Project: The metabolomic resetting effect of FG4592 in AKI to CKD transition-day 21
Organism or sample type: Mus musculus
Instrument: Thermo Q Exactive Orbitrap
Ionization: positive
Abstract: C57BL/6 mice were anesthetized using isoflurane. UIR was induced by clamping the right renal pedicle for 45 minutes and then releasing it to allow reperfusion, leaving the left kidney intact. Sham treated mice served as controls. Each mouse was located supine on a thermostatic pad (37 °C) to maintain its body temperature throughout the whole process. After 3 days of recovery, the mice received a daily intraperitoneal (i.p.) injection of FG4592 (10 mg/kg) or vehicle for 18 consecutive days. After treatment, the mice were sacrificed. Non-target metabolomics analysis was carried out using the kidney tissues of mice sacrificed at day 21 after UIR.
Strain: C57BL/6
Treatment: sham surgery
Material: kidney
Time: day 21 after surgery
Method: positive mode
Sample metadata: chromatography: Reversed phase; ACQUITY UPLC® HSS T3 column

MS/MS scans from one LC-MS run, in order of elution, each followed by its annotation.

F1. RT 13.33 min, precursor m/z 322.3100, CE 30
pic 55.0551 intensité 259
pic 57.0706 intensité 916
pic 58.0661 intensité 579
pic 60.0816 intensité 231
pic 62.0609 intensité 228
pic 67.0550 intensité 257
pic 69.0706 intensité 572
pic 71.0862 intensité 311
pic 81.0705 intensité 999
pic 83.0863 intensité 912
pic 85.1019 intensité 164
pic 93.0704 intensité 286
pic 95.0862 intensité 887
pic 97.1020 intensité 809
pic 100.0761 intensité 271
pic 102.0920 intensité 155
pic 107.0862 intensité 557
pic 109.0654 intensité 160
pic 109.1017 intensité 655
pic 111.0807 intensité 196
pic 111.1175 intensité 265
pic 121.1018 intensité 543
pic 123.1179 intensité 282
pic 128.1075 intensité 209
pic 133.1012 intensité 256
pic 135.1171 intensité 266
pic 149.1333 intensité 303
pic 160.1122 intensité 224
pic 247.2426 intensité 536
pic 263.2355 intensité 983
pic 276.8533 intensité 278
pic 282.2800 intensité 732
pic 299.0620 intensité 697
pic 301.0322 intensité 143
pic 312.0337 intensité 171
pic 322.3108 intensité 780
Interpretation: The ion is C21H40NO+. Another ion of the same compound would help confirm this. Confidence 0.95.
Assigned peaks: 55.0551 C4H7+ | 57.0706 C4H9+ | 58.0661 C3H8N+ | 60.0816 C3H10N+ | 62.0609 C2H8NO+ | 67.0550 C5H7+ | 69.0706 C5H9+ | 71.0862 C5H11+ | 81.0705 C6H9+ | 83.0863 C6H11+ | 85.1019 C6H13+ | 93.0704 C7H9+ | 95.0862 C7H11+ | 97.1020 C7H13+ | 100.0761 C5H10NO+ | 102.0920 C5H12NO+ | 107.0862 C8H11+ | 109.0654 C7H9O+ | 109.1017 C8H13+ | 111.0807 C7H11O+ | 111.1175 C8H15+ | 121.1018 C9H13+ | 123.1179 C9H15+ | 128.1075 C7H14NO+ | 133.1012 C10H13+ | 135.1171 C10H15+ | 149.1333 C11H17+ | 247.2426 C18H31+ | 282.2800 C18H36NO+ | 322.3108 C21H40NO+ precursor

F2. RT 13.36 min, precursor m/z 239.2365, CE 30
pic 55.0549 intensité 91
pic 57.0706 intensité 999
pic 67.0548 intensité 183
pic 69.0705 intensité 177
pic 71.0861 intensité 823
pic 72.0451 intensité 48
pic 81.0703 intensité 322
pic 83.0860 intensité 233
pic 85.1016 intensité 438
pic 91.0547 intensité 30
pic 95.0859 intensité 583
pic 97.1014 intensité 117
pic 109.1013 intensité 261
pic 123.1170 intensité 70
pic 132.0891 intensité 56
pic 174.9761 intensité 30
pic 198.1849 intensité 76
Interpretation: The ion is C16H31O+. Likely class: Fatty Acyls. Confidence 1.00.
Assigned peaks: 55.0549 C4H7+ | 57.0706 C4H9+ | 67.0548 C5H7+ | 69.0705 C5H9+ | 71.0861 C5H11+ | 81.0703 C6H9+ | 83.0860 C6H11+ | 85.1016 C6H13+ | 95.0859 C7H11+ | 97.1014 C7H13+ | 109.1013 C8H13+ | 123.1170 C9H15+

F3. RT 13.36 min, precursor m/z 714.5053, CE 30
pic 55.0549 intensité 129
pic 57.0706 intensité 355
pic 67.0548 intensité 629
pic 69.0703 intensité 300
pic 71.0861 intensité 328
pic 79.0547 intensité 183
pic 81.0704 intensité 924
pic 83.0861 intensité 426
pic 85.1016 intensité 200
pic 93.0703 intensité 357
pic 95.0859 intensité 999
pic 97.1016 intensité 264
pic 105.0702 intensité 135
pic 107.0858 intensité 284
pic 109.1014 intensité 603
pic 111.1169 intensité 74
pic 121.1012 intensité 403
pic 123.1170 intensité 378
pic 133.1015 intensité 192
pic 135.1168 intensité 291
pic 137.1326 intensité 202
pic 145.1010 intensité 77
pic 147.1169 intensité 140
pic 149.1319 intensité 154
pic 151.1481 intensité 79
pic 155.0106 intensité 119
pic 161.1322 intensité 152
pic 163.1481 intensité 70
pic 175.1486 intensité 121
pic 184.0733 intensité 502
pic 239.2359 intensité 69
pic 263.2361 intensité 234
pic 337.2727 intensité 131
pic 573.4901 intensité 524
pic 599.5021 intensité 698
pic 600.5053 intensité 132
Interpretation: The ion is C39H73NO8P+. Likely class: Glycerophospholipids. Confidence 0.97.
Assigned peaks: 55.0549 C4H7+ | 57.0706 C4H9+ | 67.0548 C5H7+ | 69.0703 C5H9+ | 71.0861 C5H11+ | 79.0547 C6H7+ | 81.0704 C6H9+ | 83.0861 C6H11+ | 85.1016 C6H13+ | 93.0703 C7H9+ | 95.0859 C7H11+ | 97.1016 C7H13+ | 105.0702 C8H9+ | 107.0858 C8H11+ | 109.1014 C8H13+ | 111.1169 C8H15+ | 121.1012 C9H13+ | 123.1170 C9H15+ | 133.1015 C10H13+ | 135.1168 C10H15+ | 137.1326 C10H17+ | 145.1010 C11H13+ | 147.1169 C11H15+ | 149.1319 C11H17+ | 151.1481 C11H19+ | 155.0106 C3H8O5P+ | 161.1322 C12H17+ | 163.1481 C12H19+ | 175.1486 C13H19+ | 184.0733 C5H15NO4P+ | 573.4901 C37H65O4+

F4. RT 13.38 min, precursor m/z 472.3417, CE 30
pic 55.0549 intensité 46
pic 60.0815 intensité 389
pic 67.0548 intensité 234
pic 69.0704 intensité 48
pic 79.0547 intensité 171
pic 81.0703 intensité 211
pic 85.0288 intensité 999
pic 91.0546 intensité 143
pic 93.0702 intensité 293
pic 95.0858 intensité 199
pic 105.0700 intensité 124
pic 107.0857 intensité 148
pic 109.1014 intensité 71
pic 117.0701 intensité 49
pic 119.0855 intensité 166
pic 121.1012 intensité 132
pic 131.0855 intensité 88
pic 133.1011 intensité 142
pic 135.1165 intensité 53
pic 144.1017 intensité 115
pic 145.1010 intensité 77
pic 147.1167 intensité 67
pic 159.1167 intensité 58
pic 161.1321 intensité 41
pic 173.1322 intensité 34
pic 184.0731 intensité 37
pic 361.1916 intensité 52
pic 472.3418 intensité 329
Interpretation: The ion is C29H46NO4+. Likely class: Fatty Acyls. Confidence 1.00.
Assigned peaks: 55.0549 C4H7+ | 60.0815 C3H10N+ | 67.0548 C5H7+ | 69.0704 C5H9+ | 79.0547 C6H7+ | 81.0703 C6H9+ | 85.0288 C4H5O2+ | 91.0546 C7H7+ | 93.0702 C7H9+ | 95.0858 C7H11+ | 105.0700 C8H9+ | 107.0857 C8H11+ | 109.1014 C8H13+ | 117.0701 C9H9+ | 119.0855 C9H11+ | 121.1012 C9H13+ | 131.0855 C10H11+ | 133.1011 C10H13+ | 135.1165 C10H15+ | 144.1017 C7H14NO2+ | 145.1010 C11H13+ | 147.1167 C11H15+ | 159.1167 C12H15+ | 161.1321 C12H17+ | 472.3418 C29H46NO4+ precursor

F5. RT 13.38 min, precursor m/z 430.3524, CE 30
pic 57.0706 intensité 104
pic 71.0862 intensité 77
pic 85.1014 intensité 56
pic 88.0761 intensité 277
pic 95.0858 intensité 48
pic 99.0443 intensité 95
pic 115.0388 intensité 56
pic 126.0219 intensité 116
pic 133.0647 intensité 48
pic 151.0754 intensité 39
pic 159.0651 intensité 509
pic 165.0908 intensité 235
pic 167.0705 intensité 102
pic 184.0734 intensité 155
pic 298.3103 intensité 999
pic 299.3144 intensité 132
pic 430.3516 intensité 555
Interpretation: Formula C24H47NO5 ([M+H]+), rings plus double bonds: 2. No structure assigned.
Assigned peaks: 57.0706 C4H9+ | 71.0862 C5H11+ | 85.1014 C6H13+ | 88.0761 C4H10NO+ | 95.0858 C7H11+ | 99.0443 C5H7O2+ | 115.0388 C5H7O3+ | 133.0647 C9H9O+ | 159.0651 C7H11O4+ | 165.0908 C10H13O2+ | 167.0705 C9H11O3+ | 184.0734 C9H12O4+• | 298.3103 C19H40NO+ | 430.3516 C24H48NO5+ precursor

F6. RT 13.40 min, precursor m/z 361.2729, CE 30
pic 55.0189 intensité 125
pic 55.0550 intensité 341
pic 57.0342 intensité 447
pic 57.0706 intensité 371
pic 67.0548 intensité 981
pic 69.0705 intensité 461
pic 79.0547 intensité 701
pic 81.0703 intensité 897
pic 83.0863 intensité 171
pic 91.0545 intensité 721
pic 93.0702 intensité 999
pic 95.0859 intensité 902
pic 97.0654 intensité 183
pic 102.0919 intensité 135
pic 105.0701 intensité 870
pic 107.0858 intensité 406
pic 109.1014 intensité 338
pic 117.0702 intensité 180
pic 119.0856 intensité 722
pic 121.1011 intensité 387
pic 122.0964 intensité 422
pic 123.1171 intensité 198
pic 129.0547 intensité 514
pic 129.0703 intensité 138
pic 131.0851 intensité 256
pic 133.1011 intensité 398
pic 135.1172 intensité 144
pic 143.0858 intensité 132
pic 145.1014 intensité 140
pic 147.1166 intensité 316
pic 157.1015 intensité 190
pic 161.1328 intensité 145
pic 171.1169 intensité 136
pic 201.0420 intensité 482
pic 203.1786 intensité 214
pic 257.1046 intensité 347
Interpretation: The ion is C23H37O3+. Confidence 1.00.
Assigned peaks: 55.0189 C3H3O+ | 55.0550 C4H7+ | 57.0342 C3H5O+ | 57.0706 C4H9+ | 67.0548 C5H7+ | 69.0705 C5H9+ | 79.0547 C6H7+ | 81.0703 C6H9+ | 83.0863 C6H11+ | 91.0545 C7H7+ | 93.0702 C7H9+ | 95.0859 C7H11+ | 97.0654 C6H9O+ | 105.0701 C8H9+ | 107.0858 C8H11+ | 109.1014 C8H13+ | 117.0702 C9H9+ | 119.0856 C9H11+ | 121.1011 C9H13+ | 123.1171 C9H15+ | 129.0547 C6H9O3+ | 129.0703 C10H9+ | 131.0851 C10H11+ | 133.1011 C10H13+ | 135.1172 C10H15+ | 143.0858 C11H11+ | 145.1014 C11H13+ | 147.1166 C11H15+ | 157.1015 C12H13+ | 161.1328 C12H17+ | 171.1169 C13H15+

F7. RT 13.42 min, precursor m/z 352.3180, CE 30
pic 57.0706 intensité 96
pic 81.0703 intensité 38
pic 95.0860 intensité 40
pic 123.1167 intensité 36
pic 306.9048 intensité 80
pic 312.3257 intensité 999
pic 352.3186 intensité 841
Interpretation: The ion is C20H43NNaO2+. Another ion of the same compound would help confirm this. Confidence 0.98.
Assigned peaks: 57.0706 C4H9+ | 312.3257 C20H42NO+ | 352.3186 C20H43NNaO2+ precursor

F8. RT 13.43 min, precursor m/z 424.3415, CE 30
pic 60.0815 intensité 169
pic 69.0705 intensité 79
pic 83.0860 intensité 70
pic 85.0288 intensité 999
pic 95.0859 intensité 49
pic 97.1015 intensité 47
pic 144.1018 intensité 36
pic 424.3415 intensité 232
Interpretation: The ion is C25H46NO4+. Likely class: Fatty Acyls. Confidence 1.00.
Assigned peaks: 60.0815 C3H10N+ | 69.0705 C5H9+ | 83.0860 C6H11+ | 85.0288 C4H5O2+ | 95.0859 C7H11+ | 97.1015 C7H13+ | 424.3415 C25H46NO4+ precursor

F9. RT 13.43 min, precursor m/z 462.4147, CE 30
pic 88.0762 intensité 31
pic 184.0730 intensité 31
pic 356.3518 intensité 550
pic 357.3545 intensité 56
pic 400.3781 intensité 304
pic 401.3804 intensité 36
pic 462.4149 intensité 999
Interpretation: Tentative composition C26H56NO5+. Confidence 0.84.
Assigned peaks: 88.0762 C4H10NO+ | 356.3518 C22H46NO2+ | 400.3781 C24H50NO3+ | 462.4149 C26H56NO5+ precursor

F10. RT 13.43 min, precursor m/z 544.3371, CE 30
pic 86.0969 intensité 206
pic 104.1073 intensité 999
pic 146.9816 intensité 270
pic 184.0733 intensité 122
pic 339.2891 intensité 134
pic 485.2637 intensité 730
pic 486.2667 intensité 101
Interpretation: Lipid LPC 18:1 (C26H52NO7P, [M+Na]+), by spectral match. Compound class: lysophosphatidylcholine.
Assigned peaks: 86.0969 C5H12N+ | 104.1073 C5H14NO+ | 146.9816 C2H5NaO4P+ | 339.2891 C21H39O3+ | 485.2637 C23H43NaO7P+

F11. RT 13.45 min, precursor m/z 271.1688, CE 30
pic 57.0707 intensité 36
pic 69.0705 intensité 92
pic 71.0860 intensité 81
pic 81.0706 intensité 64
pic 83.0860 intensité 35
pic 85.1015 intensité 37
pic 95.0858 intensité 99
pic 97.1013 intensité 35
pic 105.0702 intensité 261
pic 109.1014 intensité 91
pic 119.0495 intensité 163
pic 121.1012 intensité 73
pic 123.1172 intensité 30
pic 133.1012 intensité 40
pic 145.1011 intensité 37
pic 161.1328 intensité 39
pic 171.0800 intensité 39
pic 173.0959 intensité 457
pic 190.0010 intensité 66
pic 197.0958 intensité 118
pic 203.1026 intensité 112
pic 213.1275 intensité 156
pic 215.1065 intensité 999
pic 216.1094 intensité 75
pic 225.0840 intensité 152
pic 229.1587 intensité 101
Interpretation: C18H23O2+; most likely C18H22O2 as [M+H]+. No structure assigned. Confidence 0.92.
Chance of each structure for C18H22O2 [M+H]+: CC(=O)c1cc2c(c(CC=C(C)C)c1)OC(C)(C)C=C2 (0.06) | CC(=O)c1cc2c(c3c1CC(C)=CC3)OC(C)(C)CC2 (0.04) | none of these (0.90)
Assigned peaks: 69.0705 C5H9+ | 71.0860 C5H11+ | 81.0706 C6H9+ | 95.0858 C7H11+ | 105.0702 C8H9+ | 109.1014 C8H13+ | 119.0495 C8H7O+ | 121.1012 C9H13+ | 133.1012 C10H13+ | 173.0959 C12H13O+ | 197.0958 C14H13O+ | 213.1275 C15H17O+ | 215.1065 C14H15O2+ | 229.1587 C16H21O+

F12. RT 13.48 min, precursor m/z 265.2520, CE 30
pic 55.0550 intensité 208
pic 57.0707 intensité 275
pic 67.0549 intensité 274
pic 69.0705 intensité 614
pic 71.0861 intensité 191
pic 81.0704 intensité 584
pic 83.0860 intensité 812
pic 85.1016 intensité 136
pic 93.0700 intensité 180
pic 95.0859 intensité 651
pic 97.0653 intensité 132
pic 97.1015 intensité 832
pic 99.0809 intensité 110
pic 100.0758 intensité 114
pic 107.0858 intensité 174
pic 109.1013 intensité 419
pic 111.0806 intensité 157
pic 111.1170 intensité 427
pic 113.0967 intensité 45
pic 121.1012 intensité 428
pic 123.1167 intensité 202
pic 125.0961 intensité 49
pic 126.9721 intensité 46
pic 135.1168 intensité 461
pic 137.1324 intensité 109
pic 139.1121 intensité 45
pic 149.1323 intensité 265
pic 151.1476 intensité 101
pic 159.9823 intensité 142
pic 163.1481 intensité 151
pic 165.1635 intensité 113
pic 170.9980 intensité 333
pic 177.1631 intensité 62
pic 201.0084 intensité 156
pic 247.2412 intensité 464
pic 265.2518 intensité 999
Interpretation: C18H33O+; most likely C18H34O2 as [M+H-H2O]+. No structure assigned. Likely class: Fatty Acyls. Confidence 0.92.
Assigned peaks: 55.0550 C4H7+ | 57.0707 C4H9+ | 67.0549 C5H7+ | 69.0705 C5H9+ | 71.0861 C5H11+ | 81.0704 C6H9+ | 83.0860 C6H11+ | 85.1016 C6H13+ | 93.0700 C7H9+ | 95.0859 C7H11+ | 97.0653 C6H9O+ | 97.1015 C7H13+ | 99.0809 C6H11O+ | 107.0858 C8H11+ | 109.1013 C8H13+ | 111.0806 C7H11O+ | 111.1170 C8H15+ | 113.0967 C7H13O+ | 121.1012 C9H13+ | 123.1167 C9H15+ | 125.0961 C8H13O+ | 135.1168 C10H15+ | 137.1324 C10H17+ | 139.1121 C9H15O+ | 149.1323 C11H17+ | 151.1476 C11H19+ | 163.1481 C12H19+ | 165.1635 C12H21+ | 177.1631 C13H21+ | 265.2518 C18H33O+ precursor

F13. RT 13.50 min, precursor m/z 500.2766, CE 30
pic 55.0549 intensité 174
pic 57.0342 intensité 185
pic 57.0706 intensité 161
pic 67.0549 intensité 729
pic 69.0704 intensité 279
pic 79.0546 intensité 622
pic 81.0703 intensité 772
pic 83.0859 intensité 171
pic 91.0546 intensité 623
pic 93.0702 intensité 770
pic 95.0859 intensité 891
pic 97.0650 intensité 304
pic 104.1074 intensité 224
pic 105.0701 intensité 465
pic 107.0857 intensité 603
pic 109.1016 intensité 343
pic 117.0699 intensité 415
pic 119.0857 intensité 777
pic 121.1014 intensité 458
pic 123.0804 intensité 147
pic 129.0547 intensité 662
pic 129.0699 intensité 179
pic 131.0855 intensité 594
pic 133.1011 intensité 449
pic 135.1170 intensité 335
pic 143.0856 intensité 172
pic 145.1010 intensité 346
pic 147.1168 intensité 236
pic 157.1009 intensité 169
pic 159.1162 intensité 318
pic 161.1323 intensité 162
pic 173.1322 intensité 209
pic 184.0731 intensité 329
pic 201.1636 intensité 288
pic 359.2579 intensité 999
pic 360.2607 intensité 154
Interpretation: The ion is C25H43NO7P+. Likely class: Glycerophospholipids. Confidence 1.00.
Assigned peaks: 55.0549 C4H7+ | 57.0342 C3H5O+ | 57.0706 C4H9+ | 67.0549 C5H7+ | 69.0704 C5H9+ | 79.0546 C6H7+ | 81.0703 C6H9+ | 83.0859 C6H11+ | 91.0546 C7H7+ | 93.0702 C7H9+ | 95.0859 C7H11+ | 97.0650 C6H9O+ | 104.1074 C5H14NO+ | 105.0701 C8H9+ | 107.0857 C8H11+ | 109.1016 C8H13+ | 117.0699 C9H9+ | 119.0857 C9H11+ | 121.1014 C9H13+ | 123.0804 C8H11O+ | 129.0547 C6H9O3+ | 129.0699 C10H9+ | 131.0855 C10H11+ | 133.1011 C10H13+ | 135.1170 C10H15+ | 143.0856 C11H11+ | 145.1010 C11H13+ | 147.1168 C11H15+ | 157.1009 C12H13+ | 159.1162 C12H15+ | 161.1323 C12H17+ | 173.1322 C13H17+ | 184.0731 C5H15NO4P+ | 201.1636 C15H21+ | 359.2579 C23H35O3+

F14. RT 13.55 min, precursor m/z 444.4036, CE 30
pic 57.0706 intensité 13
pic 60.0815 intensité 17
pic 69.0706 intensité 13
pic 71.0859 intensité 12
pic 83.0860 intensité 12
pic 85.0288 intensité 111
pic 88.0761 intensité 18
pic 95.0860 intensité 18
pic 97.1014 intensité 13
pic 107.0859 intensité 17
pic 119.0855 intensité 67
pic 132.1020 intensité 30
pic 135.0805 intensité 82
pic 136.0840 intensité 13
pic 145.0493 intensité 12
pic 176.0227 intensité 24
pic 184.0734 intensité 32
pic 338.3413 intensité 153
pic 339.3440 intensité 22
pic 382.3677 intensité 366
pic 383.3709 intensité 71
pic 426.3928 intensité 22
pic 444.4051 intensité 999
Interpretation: Tentative composition C26H54NO4+. Another ion of the same compound would help confirm this. Confidence 0.69.
Assigned peaks: 60.0815 C3H10N+ | 85.0288 C4H5O2+ | 88.0761 C4H10NO+ | 95.0860 C7H11+ | 107.0859 C8H11+ | 119.0855 C9H11+ | 132.1020 C6H14NO2+ | 135.0805 C9H11O+ | 338.3413 C22H44NO+ | 382.3677 C24H48NO2+ | 444.4051 C26H54NO4+ precursor

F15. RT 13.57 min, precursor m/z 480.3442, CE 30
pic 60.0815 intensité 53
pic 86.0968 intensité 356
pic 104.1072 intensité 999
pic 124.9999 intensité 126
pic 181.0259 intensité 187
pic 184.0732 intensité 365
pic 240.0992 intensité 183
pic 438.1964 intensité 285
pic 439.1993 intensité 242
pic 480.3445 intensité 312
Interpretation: C24H51NO6P+; most likely C24H50NO6P as [M+H]+. No structure assigned. Likely class: Glycerophospholipids. Confidence 0.94.
Assigned peaks: 60.0815 C3H10N+ | 86.0968 C5H12N+ | 104.1072 C5H14NO+ | 124.9999 C2H6O4P+ | 181.0259 C5H10O5P+ | 184.0732 C5H15NO4P+ | 240.0992 C8H19NO5P+ | 480.3445 C24H51NO6P+ precursor

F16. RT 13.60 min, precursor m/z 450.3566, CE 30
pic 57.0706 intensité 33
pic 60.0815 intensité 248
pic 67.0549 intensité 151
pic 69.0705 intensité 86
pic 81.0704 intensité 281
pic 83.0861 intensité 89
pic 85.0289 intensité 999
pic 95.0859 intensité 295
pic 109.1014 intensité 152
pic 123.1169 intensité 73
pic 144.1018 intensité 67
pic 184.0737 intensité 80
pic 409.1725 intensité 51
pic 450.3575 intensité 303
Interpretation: Lipid: CAR 20:3 (C27H47NO4, [M+H]+). Double-bond position and branching are not determined.
Assigned peaks: 60.0815 C3H10N+ | 67.0549 C5H7+ | 69.0705 C5H9+ | 81.0704 C6H9+ | 83.0861 C6H11+ | 85.0289 C4H5O2+ | 95.0859 C7H11+ | 109.1014 C8H13+ | 123.1169 C9H15+ | 144.1018 C7H14NO2+ | 450.3575 C27H48NO4+ precursor

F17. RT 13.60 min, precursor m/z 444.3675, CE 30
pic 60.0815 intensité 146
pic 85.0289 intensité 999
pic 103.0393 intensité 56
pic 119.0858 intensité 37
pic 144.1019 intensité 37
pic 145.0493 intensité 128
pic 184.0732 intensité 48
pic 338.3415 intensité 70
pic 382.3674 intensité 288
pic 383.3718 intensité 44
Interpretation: Level 3: CAR 18:0;O | C25H49NO5 | [M+H]+. Only the carbons, unsaturation and extra oxygens of the chain are known.
Assigned peaks: 60.0815 C3H10N+ | 85.0289 C4H5O2+ | 103.0393 C4H7O3+ | 145.0493 C6H9O4+ | 338.3415 C22H44NO+ | 382.3674 C24H48NO2+

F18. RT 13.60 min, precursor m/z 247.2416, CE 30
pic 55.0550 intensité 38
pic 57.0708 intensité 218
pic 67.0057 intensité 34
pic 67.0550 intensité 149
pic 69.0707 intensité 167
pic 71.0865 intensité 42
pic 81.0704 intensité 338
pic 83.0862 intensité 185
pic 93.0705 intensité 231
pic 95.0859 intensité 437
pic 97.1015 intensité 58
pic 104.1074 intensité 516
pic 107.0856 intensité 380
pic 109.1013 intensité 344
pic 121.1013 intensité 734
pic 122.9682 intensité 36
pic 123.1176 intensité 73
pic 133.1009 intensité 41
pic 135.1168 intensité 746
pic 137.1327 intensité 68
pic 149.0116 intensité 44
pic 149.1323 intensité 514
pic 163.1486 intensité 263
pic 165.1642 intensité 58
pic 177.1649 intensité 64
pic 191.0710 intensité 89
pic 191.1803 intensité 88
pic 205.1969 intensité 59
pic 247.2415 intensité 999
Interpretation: The ion is C18H31+. Confidence 1.00.
Assigned peaks: 55.0550 C4H7+ | 57.0708 C4H9+ | 67.0550 C5H7+ | 69.0707 C5H9+ | 71.0865 C5H11+ | 81.0704 C6H9+ | 83.0862 C6H11+ | 93.0705 C7H9+ | 95.0859 C7H11+ | 97.1015 C7H13+ | 107.0856 C8H11+ | 109.1013 C8H13+ | 121.1013 C9H13+ | 123.1176 C9H15+ | 133.1009 C10H13+ | 135.1168 C10H15+ | 137.1327 C10H17+ | 149.1323 C11H17+ | 163.1486 C12H19+ | 165.1642 C12H21+ | 177.1649 C13H21+ | 191.1803 C14H23+ | 247.2415 C18H31+ precursor
